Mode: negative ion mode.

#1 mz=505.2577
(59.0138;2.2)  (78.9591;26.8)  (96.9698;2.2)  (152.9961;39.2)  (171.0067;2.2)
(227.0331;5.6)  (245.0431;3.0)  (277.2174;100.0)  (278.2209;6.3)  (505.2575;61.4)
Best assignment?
Fragments are those of a lysophosphatidylglycerol. Mass fits LPG 18:3, C24H43O9P, as [M-H]-. The chain is known only by its carbons and double bonds. CE 27.5.
Annotated peaks: m/z 505.2575 precursor | m/z 277.2174 C18H29O2- | m/z 227.0331 C6H12O7P- | m/z 152.9961 C3H6O5P- | m/z 78.9591 O3P-

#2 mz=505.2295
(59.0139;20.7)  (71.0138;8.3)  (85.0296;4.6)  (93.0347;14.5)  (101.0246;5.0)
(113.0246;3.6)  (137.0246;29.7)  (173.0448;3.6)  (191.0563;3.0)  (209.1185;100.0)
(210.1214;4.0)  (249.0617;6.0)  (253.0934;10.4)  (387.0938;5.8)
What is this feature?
Tentative composition C23H37O12-. CE 27.5.
Annotated peaks: m/z 253.0934 C9H17O8- | m/z 249.0617 C9H13O8- | m/z 209.1185 C12H17O3- | m/z 137.0246 C7H5O3- | m/z 101.0246 C4H5O3- | m/z 93.0347 C6H5O- | m/z 85.0296 C4H5O2- | m/z 71.0138 C3H3O2- | m/z 59.0139 C2H3O2-

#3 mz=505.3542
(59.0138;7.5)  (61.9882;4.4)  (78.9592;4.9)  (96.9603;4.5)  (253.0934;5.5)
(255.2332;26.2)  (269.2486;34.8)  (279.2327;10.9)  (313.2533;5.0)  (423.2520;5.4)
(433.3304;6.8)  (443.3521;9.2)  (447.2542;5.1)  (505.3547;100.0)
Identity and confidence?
The ion is C30H49O6-. CE 27.5.
Annotated peaks: m/z 505.3547 precursor | m/z 279.2327 C18H31O2- | m/z 269.2486 C17H33O2- | m/z 255.2332 C16H31O2- | m/z 59.0138 C2H3O2-

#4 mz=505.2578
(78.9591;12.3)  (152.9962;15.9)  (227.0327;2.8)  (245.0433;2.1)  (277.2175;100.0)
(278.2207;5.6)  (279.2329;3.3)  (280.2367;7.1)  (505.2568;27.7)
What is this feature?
[M-H]- of LPG 18:3, C24H43O9P (rule-based lipid annotation). Double-bond position and branching are not determined. CE 27.5.
Annotated peaks: m/z 505.2568 precursor | m/z 277.2175 C18H29O2- | m/z 152.9962 C3H6O5P- | m/z 78.9591 O3P-

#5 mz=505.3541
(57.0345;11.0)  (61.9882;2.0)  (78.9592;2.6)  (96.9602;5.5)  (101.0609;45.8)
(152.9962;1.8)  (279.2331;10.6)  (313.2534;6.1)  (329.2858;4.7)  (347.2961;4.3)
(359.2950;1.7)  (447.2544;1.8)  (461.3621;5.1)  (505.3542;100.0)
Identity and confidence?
Ion C30H49O6-, likely [M-H]- of C30H50O6; structure open. CE 27.5.
Structure candidates for C30H50O6 [M-H]-, most likely first: CC(C)(O)C1CCC(C)(C2CCC3(C)C2CCC2C(C)(CC(=O)O)C(C(C)(C)C(=O)O)CCC23C)O1 (in silico) 0.12 | CC1(C)CCCC(C)(C2CCC3(C)C2C(O)CC2C(C)(CC(=O)O)C(C(C)(C)C(=O)O)CCC23C)O1 0.10 | CC1(C)OC(C(=O)O)(C2CCC3(C)C2CCC2C4(C)CCC(O)C(C)(C)C4CCC23C)CC(O)C1O (in silico) 0.04 | not listed 0.74
Annotated peaks: m/z 505.3542 precursor | m/z 347.2961 C23H39O2- (C7H10O4 lost) | m/z 329.2858 C23H37O- (C7H12O5 lost) | m/z 313.2534 C22H33O- (C8H16O5 lost) | m/z 279.2331 C18H31O2- | m/z 101.0609 C5H9O2- | m/z 57.0345 C3H5O-

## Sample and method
Species named by the depositors: Phyllostachys edulis
Mass spectrometer: Q Exactive
Project: Reference metabolome of Phyllostachys edulis, several tissues, redundant spectra removed
